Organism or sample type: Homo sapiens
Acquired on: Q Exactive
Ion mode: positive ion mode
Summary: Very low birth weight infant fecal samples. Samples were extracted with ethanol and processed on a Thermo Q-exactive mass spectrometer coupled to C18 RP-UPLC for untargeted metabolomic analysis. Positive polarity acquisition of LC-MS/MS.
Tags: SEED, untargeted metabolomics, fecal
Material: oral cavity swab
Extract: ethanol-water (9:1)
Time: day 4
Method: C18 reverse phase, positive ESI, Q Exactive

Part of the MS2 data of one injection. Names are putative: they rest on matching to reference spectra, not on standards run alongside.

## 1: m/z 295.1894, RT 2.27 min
over 60%: 135.0804 / 95.0855 [C7H11+] / 107.0855 [C8H11+] / 159.1169 [C12H15+] / 137.0961 [C9H13O+] / 119.0855 [C9H11+] / 153.0911 [C9H13O2+] / 109.0648 [C7H9O+] / 123.0804 / 93.0699 [C7H9+] / 99.0441 [C5H7O2+] / 125.0961
25 to 60%: 125.0598 [C7H9O2+] / 99.0805 [C6H11O+] / 111.0804 [C7H11O+] / 71.0495 [C4H7O+] / 209.1172 [C12H17O3+ (C5H10O lost)] / 149.0961 [C10H13O+] / 177.1275 [C12H17O+] / 277.1799 [C17H25O3+ (H2O lost)] / 81.0700 [C6H9+] / 165.0911 [C10H13O2+] / 97.0648 [C6H9O+] / 133.1012 [C10H13+] / 127.0754 [C7H11O2+] / 95.0491 [C6H7O+] / 105.0699 [C8H9+] / 109.1012 [C8H13+] / 157.1013 [C12H13+] / 167.1067 [C10H15O2+] / 85.0648 [C5H9O+] / 259.1694 [C17H23O2+ (2 H2O lost)] / 193.1225 [C12H17O2+] / 201.1274 [C14H17O+ (C3H10O3 lost)] / 121.1011 / 161.0963 [C11H13O+]
Call: The ion is C17H27O4+. Estimated probability 1.00.

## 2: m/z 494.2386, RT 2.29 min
over 60%: 107.0491 [C7H7O+] / 133.0648 [C9H9O+]
5 to 25%: 297.1479 [C19H21O3+] / 191.1066 [C12H15O2+] / 177.0910 [C11H13O2+] / 149.0597 [C9H9O2+] / 108.0524 / 134.0681
up to 5%: 165.0912 [C10H13O2+] / 315.1583 [C19H23O4+] / 298.1512 / 296.1354 / 121.0648 [C8H9O+] / 279.1381
Call: [M+NH4]+, C25H32O9, c1cc(CCC(CC(=O)CCc2ccc(O)cc2)OC2OC(CO)C(O)C(O)C2O)ccc1O, 1,7-bis(4-hydroxyphenyl)-5-[(2R,3R,4S,5S,6R)-3,4,5-trihydroxy-6-(hydroxymethyl)oxan-2-yl]oxyheptan-3-one [level 2] Regioisomers cannot be ruled out by MS2.

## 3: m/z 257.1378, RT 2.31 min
over 60%: 137.0961 [C9H13O+] / 95.0855 [C7H11+]
25 to 60%: 109.1012 [C8H13+] / 119.0855 [C9H11+] / 257.1379 [C13H21O5+ (precursor)] / 81.0700 [C6H9+]
5 to 25%: 97.0648 [C6H9O+] / 93.0699 [C7H9+] / 239.1276 [C13H19O4+ (H2O lost)] / 109.0648 [C7H9O+] / 165.0910 [C10H13O2+ (C3H8O3 lost)] / 67.0545 [C5H7+] / 99.0440 [C5H7O2+] / 155.1066 [C9H15O2+] / 91.0542 [C7H7+] / 179.1067 [C11H15O2+ (C2H6O3 lost)] / 147.1168 [C11H15+] / 197.1172 [C11H17O3+ (C2H4O2 lost)] / 57.0340 [C3H5O+] / 71.0494 [C4H7O+] / 223.1329 / 138.0994 / 123.0804 / 69.0338 [C4H5O+] / 175.1118 [C12H15O+ (CH6O4 lost)] / 95.0491 [C6H7O+] / 107.0855 [C8H11+] / 79.0543 [C6H7+] / 221.1178 [C13H17O3+ (2 H2O lost)] / 111.0804 [C7H11O+] / 125.0597 [C7H9O2+] / 133.1012 [C10H13+] / 109.0284 [C6H5O2+] / 183.1016 [C10H15O3+ (C3H6O2 lost)] / 193.1221 [C12H17O2+ (CH2O2 + H2O lost)] / 105.0698 [C8H9+]
Call: Likely formula C13H20O5 ([M+H]+, ion C13H21O5+). Estimated probability 0.91.
Structure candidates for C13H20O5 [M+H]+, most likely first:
CC1CC(C)(C2OC(=O)C(C)C(O)C2C)OC1=O (11%)
other (89%)

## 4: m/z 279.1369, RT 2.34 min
over 60%: 279.1370 [C19H19O2+ (precursor)]
25 to 60%: 223.0755 [C15H11O2+ (C4H8 lost)] / 237.0910 [C16H13O2+ (C3H6 lost)]
5 to 25%: 261.1270 [C19H17O+ (H2O lost)] / 225.0911 [C15H13O2+ (C4H6 lost)] / 251.1063 [C17H15O2+ (C2H4 lost)] / 211.0754 [C14H11O2+ (C5H8 lost)] / 199.0754 [C13H11O2+ (C6H8 lost)] / 238.0959 / 81.0700 [C6H9+] / 197.0596 [C13H9O2+ (C6H10 lost)] / 95.0855 [C7H11+] / 233.0966 [C17H13O+ (C2H6O lost)] / 186.0619 / 224.0787 / 267.0880 / 258.0826 / 125.0598 [C7H9O2+]
up to 5%: 109.0648 [C7H9O+] / 262.1298 / 250.0986 [C17H14O2+•] / 135.0804 / 99.0440 [C5H7O2+] / 93.0699 [C7H9+] / 107.0854 [C8H11+] / 233.1337 [C18H17+ (CH2O2 lost)] / 177.0565 / 219.0829 / 125.0961 / 212.0788 / 98.9753 / 79.0544 [C6H7+] / 123.0803 / 105.0700 [C8H9+] / 119.0855 [C9H11+] / 226.0942
Call: The ion is C19H19O2+. Estimated probability 1.00.
Structure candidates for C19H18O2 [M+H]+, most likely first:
Oc1ccc2cc1-c1cc(ccc1O)CCC=CC=CC2 (10%)
other (90%)

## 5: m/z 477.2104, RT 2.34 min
over 60%: 279.1375 [C19H19O2+] / 297.1479 [C19H21O3+]
25 to 60%: 237.0911 [C16H13O2+] / 223.0755 [C15H11O2+] / 99.0804 [C6H11O+]
5 to 25%: 298.1513 / 211.0755 [C14H11O2+] / 280.1408 / 85.0285 [C4H5O2+] / 251.1063 [C17H15O2+] / 261.1272 [C19H17O+] / 213.0912 [C14H13O2+] / 199.0753 [C13H11O2+] / 238.0955 / 81.0700 [C6H9+] / 225.0914 [C15H13O2+] / 197.0597 [C13H9O2+] / 99.0440 [C5H7O2+]
up to 5%: 224.0794 / 125.0962 / 447.3463 / 212.0791 / 123.0803 / 262.1306 / 97.0283 / 127.0389 / 233.0970 / 250.0990 / 69.0338 / 109.0647 / 95.0490 / 107.0856 / 97.0646 / 71.0494 / 219.0811 / 252.1098
Call: Likely formula C25H32O9 ([M+H]+, ion C25H33O9+). Estimated probability 1.00.

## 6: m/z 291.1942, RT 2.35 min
over 60%: 291.1947 [C18H27O3+ (precursor)]
25 to 60%: 125.0961 / 163.1118 [C11H15O+] / 81.0700 [C6H9+] / 273.1843 [C18H25O2+ (H2O lost)] / 107.0855 [C8H11+] / 85.0649 [C5H9O+] / 123.0804 / 109.0649 [C7H9O+] / 99.0440 [C5H7O2+] / 149.0961 [C10H13O+] / 119.0856 [C9H11+] / 95.0855 [C7H11+] / 133.1012 [C10H13+] / 135.0804 / 145.1012 [C11H13+] / 121.1012 / 93.0699 [C7H9+] / 131.0856 [C10H11+] / 105.0700 [C8H9+]
5 to 25%: 127.0753 [C7H11O2+] / 237.1478 [C14H21O3+ (C4H6 lost)] / 71.0494 [C4H7O+] / 109.1013 [C8H13+] / 205.1226 [C13H17O2+ (C5H10O lost)] / 95.0491 [C6H7O+] / 69.0338 [C4H5O+] / 147.1168 [C11H15+] / 161.0962 [C11H13O+] / 147.0805 [C10H11O+] / 151.0754 [C9H11O2+] / 97.0648 [C6H9O+] / 173.1324 [C13H17+] / 121.0648 [C8H9O+] / 157.1011 [C12H13+] / 67.0546 [C5H7+]
Call: The ion is C18H27O3+. Estimated probability 1.00.

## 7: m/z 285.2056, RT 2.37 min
over 60%: 181.1222 [C11H17O2+] / 163.1118 / 249.1848 [C16H25O2+ (2 H2O lost)] / 97.0648 [C6H9O+]
25 to 60%: 127.1117 [C8H15O+] / 85.0285 [C4H5O2+] / 209.1173 / 107.0855 [C8H11+] / 267.1955 [C16H27O3+ (H2O lost)] / 71.0494 [C4H7O+] / 155.1066 [C9H15O2+] / 269.1380 / 151.1117 [C10H15O+] / 251.1275 / 109.1012 [C8H13+] / 165.1274 [C11H17O+] / 123.1168 [C9H15+] / 95.0855 [C7H11+] / 95.0491 [C6H7O+] / 85.0648 [C5H9O+] / 125.0960 / 99.0440 [C5H7O2+] / 81.0700 [C6H9+] / 111.0804 [C7H11O+] / 125.0598 [C7H9O2+] / 93.0699 [C7H9+]
5 to 25%: 109.0648 [C7H9O+] / 99.0804 [C6H11O+] / 123.0804 / 145.1012 [C11H13+] / 101.0597 [C5H9O2+] / 127.0754 [C7H11O2+] / 119.0856 [C9H11+] / 121.1012 / 147.1169 [C11H15+] / 133.1011 [C10H13+]
Call: The ion is C16H29O4+. Estimated probability 0.93.

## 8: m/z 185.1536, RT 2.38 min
over 60%: 99.0805 [C6H11O+ (C5H10O lost)]
25 to 60%: 163.0278 / 107.0855 [C8H11+ (C3H10O2 lost)] / 121.1012
5 to 25%: 119.0016 / 95.0855 [C7H11+ (C4H10O2 lost)] / 71.0494 [C4H7O+] / 105.0335 / 56.9652 / 149.1325 [C11H17+ (2 H2O lost)] / 111.0804 [C7H11O+ (C4H10O lost)] / 93.0699 [C7H9+ (C4H12O2 lost)] / 97.0648 [C6H9O+ (C5H12O lost)] / 87.0805 [C5H11O+ (C6H10O lost)] / 139.1118 [C9H15O+ (C2H6O lost)] / 81.0700 [C6H9+] / 167.1432 [C11H19O+ (H2O lost)] / 69.0702 [C5H9+] / 109.1012 [C8H13+ (C3H8O2 lost)] / 125.0961 / 137.0121 / 71.0858 [C5H11+] / 167.1068 / 85.0649 [C5H9O+] / 83.0856 [C6H11+] / 95.0492 [C6H7O+ (C5H14O lost)] / 181.0383 / 100.0838 / 109.0648 / 125.0597 / 57.0340 [C3H5O+] / 79.0545 [C6H7+] / 149.0961 / 100.9910 / 83.0492 [C5H7O+] / 123.1168 [C9H15+ (C2H6O2 lost)]
Call: Likely formula C11H20O2 ([M+H]+, ion C11H21O2+). Estimated probability 0.94.

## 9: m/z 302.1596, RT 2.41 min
over 60%: 101.0597 [C5H9O2+]
25 to 60%: 155.1066 [C9H15O2+]
5 to 25%: 95.0855 [C7H11+] / 97.0648 [C6H9O+] / 163.1118 [C11H15O+] / 85.0285 [C4H5O2+] / 223.1330 [C13H19O3+ (CH5NO3 lost)] / 125.0597 [C7H9O2+] / 109.1012 [C8H13+] / 107.0855 [C8H11+] / 127.0753 [C7H11O2+] / 125.0961 / 127.1117 [C8H15O+] / 111.0804 [C7H11O+] / 93.0699 [C7H9+] / 119.0855 [C9H11+] / 205.1224 [C13H17O2+ (CH7NO4 lost)] / 99.0440 [C5H7O2+] / 137.0598 [C8H9O2+] / 139.0754 [C8H11O2+] / 267.1591 / 81.0700 [C6H9+] / 285.1333 [C14H21O6+ (NH3 lost)] / 137.0960 [C9H13O+] / 227.1276 [C12H19O4+ (C2H5NO2 lost)] / 71.0494 [C4H7O+] / 143.0703 [C7H11O3+] / 145.1012 [C11H13+] / 109.0649 [C7H9O+] / 85.0649 [C5H9O+] / 121.1012 / 148.0604 / 121.0648 [C8H9O+] / 123.0804 / 59.0496 [C3H7O+] / 83.0493 [C5H7O+]
Call: Formula only (level 4): C14H20O6, [M+NH4]+.

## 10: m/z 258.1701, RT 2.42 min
over 60%: 95.0856 [C7H11+] / 181.1224 [C11H17O2+ (C2H7NO2 lost)] / 121.1012
25 to 60%: 241.1433 [C13H21O4+ (NH3 lost)] / 129.0546 [C6H9O3+] / 101.0597 [C5H9O2+] / 139.1118 [C9H15O+] / 163.1118 [C11H15O+ (C2H9NO3 lost)] / 223.1332 [C13H19O3+ (H2O + NH3 lost)]
5 to 25%: 183.1017 [C10H15O3+ (C3H9NO lost)] / 205.1225 [C13H17O2+ (2 H2O + NH3 lost)] / 99.0441 [C5H7O2+] / 93.0700 [C7H9+] / 119.0856 [C9H11+] / 165.0912 [C10H13O2+ (C3H11NO2 lost)] / 81.0701 [C6H9+] / 107.0855 [C8H11+] / 123.0804 / 125.0961 / 242.1470 / 203.1272 [C10H19O4+ (C3H5N lost)] / 97.0648 [C6H9O+] / 145.1012 [C11H13+] / 111.0804 [C7H11O+] / 141.0910 [C8H13O2+] / 96.0889 / 182.1260 / 55.0547 [C4H7+] / 135.1168 [C10H15+] / 109.0648 [C7H9O+] / 57.0340 [C3H5O+] / 95.0492 [C6H7O+] / 83.0493 [C5H7O+] / 71.0495 [C4H7O+] / 121.0648 [C8H9O+] / 97.1012 [C7H13+]
Call: The ion is C13H24NO4+. Estimated probability 1.00.

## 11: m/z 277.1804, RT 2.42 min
over 60%: 125.0597 [C7H9O2+] / 109.1012 [C8H13+]
25 to 60%: 243.1590 / 187.1329 [C10H19O3+ (C7H6 lost)] / 123.1168 [C9H15+] / 133.1011 [C10H13+]
5 to 25%: 81.0700 [C6H9+] / 137.0961 [C9H13O+] / 93.0699 [C7H9+] / 277.1788 [C17H25O3+ (precursor)] / 147.1168 [C11H15+] / 97.0648 [C6H9O+] / 95.0855 [C7H11+] / 107.0855 [C8H11+] / 99.0440 [C5H7O2+] / 149.0962 [C10H13O+] / 67.0546 [C5H7+] / 119.0855 [C9H11+] / 139.0754 [C8H11O2+] / 123.0804 / 111.0804 [C7H11O+] / 105.0699 [C8H9+] / 121.0648 [C8H9O+] / 165.0911 [C10H13O2+] / 159.1169 [C12H15+] / 259.1712 / 69.0702 [C5H9+] / 145.1012 [C11H13+] / 135.0804 / 109.0649 [C7H9O+] / 71.0494 [C4H7O+] / 121.1012 / 149.0600 [C9H9O2+] / 157.1010 [C12H13+] / 169.0860 [C9H13O3+] / 177.1146
Call: The ion is C17H25O3+. Estimated probability 1.00.

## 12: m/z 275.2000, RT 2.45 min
over 60%: 149.0962 [C10H13O+] / 135.0805 / 99.0441 [C5H7O2+] / 123.0805 / 177.1147
25 to 60%: 147.1169 [C11H15+] / 275.2002 [C18H27O2+ (precursor)] / 135.1168 [C10H15+] / 107.0855 [C8H11+] / 109.1013 [C8H13+] / 133.1010 [C10H13+] / 125.0961 / 137.0961 [C9H13O+] / 119.0856 [C9H11+] / 93.0699 [C7H9+] / 223.1695 [C14H23O2+ (C4H4 lost)] / 241.1799 / 95.0855 [C7H11+] / 159.1168 [C12H15+] / 121.1013 / 105.0700 [C8H9+] / 175.1483 [C13H19+] / 81.0701 [C6H9+] / 85.0649 [C5H9O+] / 109.0648 [C7H9O+]
5 to 25%: 257.1904 [C18H25O+ (H2O lost)] / 71.0495 [C4H7O+] / 199.1482 [C15H19+ (C3H8O2 lost)] / 145.1014 [C11H13+] / 157.1014 [C12H13+] / 83.0492 [C5H7O+] / 155.1067 [C9H15O2+] / 175.1117 [C12H15O+] / 162.0908 / 160.1110 / 69.0702 [C5H9+]
Call: The ion is C18H27O2+. Estimated probability 1.00.

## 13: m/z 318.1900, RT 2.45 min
over 60%: 241.1434 [C13H21O4+ (C2H7NO2 lost)]
25 to 60%: 107.0491 [C7H7O+] / 223.1329 [C13H19O3+ (C2H9NO3 lost)] / 205.1225 [C13H17O2+]
5 to 25%: 101.0597 [C5H9O2+] / 97.0649 [C6H9O+] / 95.0856 [C7H11+] / 111.0804 [C7H11O+] / 99.0441 [C5H7O2+] / 177.1275 [C12H17O+] / 187.1118 [C13H15O+] / 242.1470 / 107.0855 [C8H11+] / 163.1120 [C11H15O+] / 127.0753 [C7H11O2+] / 81.0700 [C6H9+] / 139.0754 [C8H11O2+] / 93.0699 [C7H9+] / 95.0491 [C6H7O+] / 283.1539 [C15H23O5+ (H2O + NH3 lost)] / 285.0752 / 197.1171 [C11H17O3+] / 133.0648 [C9H9O+] / 145.1013 [C11H13+] / 159.1168 [C12H15+] / 121.1011 / 123.0804 / 125.0598 [C7H9O2+] / 109.0648 [C7H9O+] / 125.0962 / 71.0494 [C4H7O+] / 83.0493 [C5H7O+] / 135.0805 / 151.1120 [C10H15O+] / 147.0804 [C10H11O+] / 133.1013 [C10H13+]
Call: Likely formula C15H24O6 ([M+NH4]+, ion C15H28NO6+). Estimated probability 0.95.

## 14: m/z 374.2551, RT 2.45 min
over 60%: 99.0441 [C5H7O2+] / 125.0961 / 107.0855 [C8H11+] / 123.0804
25 to 60%: 109.0649 [C7H9O+] / 127.0754 [C7H11O2+] / 211.1328 [C12H19O3+] / 153.0909 [C9H13O2+] / 95.0856 [C7H11+] / 141.0910 [C8H13O2+] / 111.0805 [C7H11O+] / 275.2005 [C18H27O2+ (CH9NO4 lost)] / 135.0805 / 143.1067 [C8H15O2+] / 95.0492 [C6H7O+] / 149.0961 [C10H13O+] / 93.0699 [C7H9+] / 183.1017 [C10H15O3+] / 97.0649 [C6H9O+] / 81.0700 [C6H9+] / 71.0495 [C4H7O+] / 125.0598 [C7H9O2+] / 109.1013 [C8H13+] / 155.1066 [C9H15O2+] / 321.1694 / 137.0961 [C9H13O+] / 139.0754 [C8H11O2+] / 165.0912 [C10H13O2+] / 151.0756 [C9H11O2+] / 167.1069 [C10H15O2+] / 83.0492 [C5H7O+] / 293.2109 [C18H29O3+ (CH7NO3 lost)] / 293.1747 [C17H25O4+ (C2H11NO2 lost)] / 133.1011 [C10H13+] / 121.1012 / 339.1807
Call: Likely formula C19H32O6 ([M+NH4]+, ion C19H36NO6+). Estimated probability 0.95.

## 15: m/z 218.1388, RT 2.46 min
over 60%: 141.0910 [C8H13O2+ (C2H7NO2 lost)] / 113.0961 [C7H13O+]
5 to 25%: 201.1120 [C10H17O4+ (NH3 lost)] / 123.0804 / 95.0855 [C7H11+] / 142.0945 / 81.0700 [C6H9+] / 183.1380 / 178.0645 / 114.0994
up to 5%: 85.0285 [C4H5O2+] / 99.0441 [C5H7O2+] / 107.0491 / 202.1155 / 105.0699 / 57.0339 / 159.1170 / 99.0804
Call: Likely formula C10H16O4 ([M+NH4]+, ion C10H20NO4+). Estimated probability 0.99.

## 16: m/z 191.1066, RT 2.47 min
over 60%: 133.1012 [C10H13+ (C2H2O2 lost)] / 109.0648 [C7H9O+ (C5H6O lost)] / 145.1013 [C11H13+ (CH2O2 lost)] / 191.1068 [C12H15O2+ (precursor)]
25 to 60%: 105.0699 [C8H9+ (C4H6O2 lost)] / 173.1326 / 131.0856 [C10H11+ (C2H4O2 lost)] / 147.1169 [C11H15+ (CO2 lost)] / 119.0856 [C9H11+ (C3H4O2 lost)]
5 to 25%: 135.0805 / 149.1326 / 173.0963 [C12H13O+ (H2O lost)] / 107.0856 [C8H11+ (C4H4O2 lost)] / 107.0491 [C7H7O+ (C5H8O lost)] / 93.0700 [C7H9+ (C5H6O2 lost)] / 121.1012 / 149.0962 [C10H13O+ (C2H2O lost)] / 95.0491 [C6H7O+ (C6H8O lost)] / 146.1045 / 134.1046 / 163.1118 [C11H15O+ (CO lost)] / 69.0702 [C5H9+] / 83.0493 [C5H7O+] / 91.0543 [C7H7+] / 81.0701 [C6H9+] / 163.0759 [C10H11O2+ (C2H4 lost)] / 131.0493 [C9H7O+ (C3H8O lost)] / 117.0699 [C9H9+ (C3H6O2 lost)] / 158.1092 / 110.0682 / 133.0649 [C9H9O+ (C3H6O lost)] / 121.0647 [C8H9O+ (C4H6O lost)] / 95.0856 [C7H11+ (C5H4O2 lost)] / 103.0542 [C8H7+ (C4H8O2 lost)] / 174.1357 / 132.0889
Call: The ion is C12H15O2+. Estimated probability 1.00.

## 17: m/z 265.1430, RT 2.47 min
over 60%: 265.1419 [C15H21O4+ (precursor)]
25 to 60%: 247.1330 [C15H19O3+ (H2O lost)]
5 to 25%: 99.0440 [C5H7O2+] / 205.1224 [C13H17O2+ (C2H4O2 lost)] / 187.1119 [C13H15O+ (C2H6O3 lost)] / 109.0648 [C7H9O+] / 119.0856 [C9H11+] / 93.0699 [C7H9+] / 180.1383 / 137.0961 [C9H13O+] / 161.0962 [C11H13O+] / 149.0961 [C10H13O+] / 135.0804 / 111.0804 [C7H11O+] / 145.1013 [C11H13+] / 95.0491 [C6H7O+] / 71.0494 [C4H7O+] / 87.0441 [C4H7O2+] / 107.0855 [C8H11+] / 95.0855 [C7H11+] / 159.1169 [C12H15+] / 121.0649 [C8H9O+] / 247.1697 / 165.0913 [C10H13O2+] / 176.1064 / 123.0805 / 229.1227 [C15H17O2+ (2 H2O lost)] / 81.0700 [C6H9+] / 147.0805 [C10H11O+] / 179.1068 [C11H15O2+ (C4H6O2 lost)] / 163.1117 [C11H15O+] / 83.0492 [C5H7O+] / 180.1013 / 131.0855 [C10H11+] / 133.1012 [C10H13+] / 105.0698 [C8H9+]
Call: The ion is C15H21O4+. Estimated probability 1.00.

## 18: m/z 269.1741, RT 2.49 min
over 60%: 183.1017 [C10H15O3+ (C5H10O lost)]
25 to 60%: 233.1537 [C15H21O2+ (2 H2O lost)] / 123.0805 / 109.0649 [C7H9O+] / 99.0441 [C5H7O2+] / 137.0962 [C9H13O+] / 81.0701 [C6H9+] / 107.0856 [C8H11+] / 119.0856 [C9H11+]
5 to 25%: 127.1118 [C8H15O+] / 95.0856 [C7H11+] / 165.0912 [C10H13O2+] / 145.1012 [C11H13+] / 121.1012 / 251.1644 [C15H23O3+ (H2O lost)] / 93.0700 [C7H9+] / 71.0495 [C4H7O+] / 251.1278 / 125.0961 / 269.1747 [C15H25O4+ (precursor)] / 209.1176 [C12H17O3+ (C3H8O lost)] / 125.0599 [C7H9O2+] / 155.1066 [C9H15O2+] / 163.1119 [C11H15O+] / 95.0492 [C6H7O+] / 85.0650 [C5H9O+] / 233.1183 / 109.1012 [C8H13+] / 111.0804 [C7H11O+] / 127.0754 [C7H11O2+] / 69.0338 [C4H5O+] / 97.0649 [C6H9O+] / 133.1012 [C10H13+] / 105.0699 [C8H9+] / 135.0805 / 147.0806 [C10H11O+]
Call: The ion is C15H25O4+. Estimated probability 1.00.
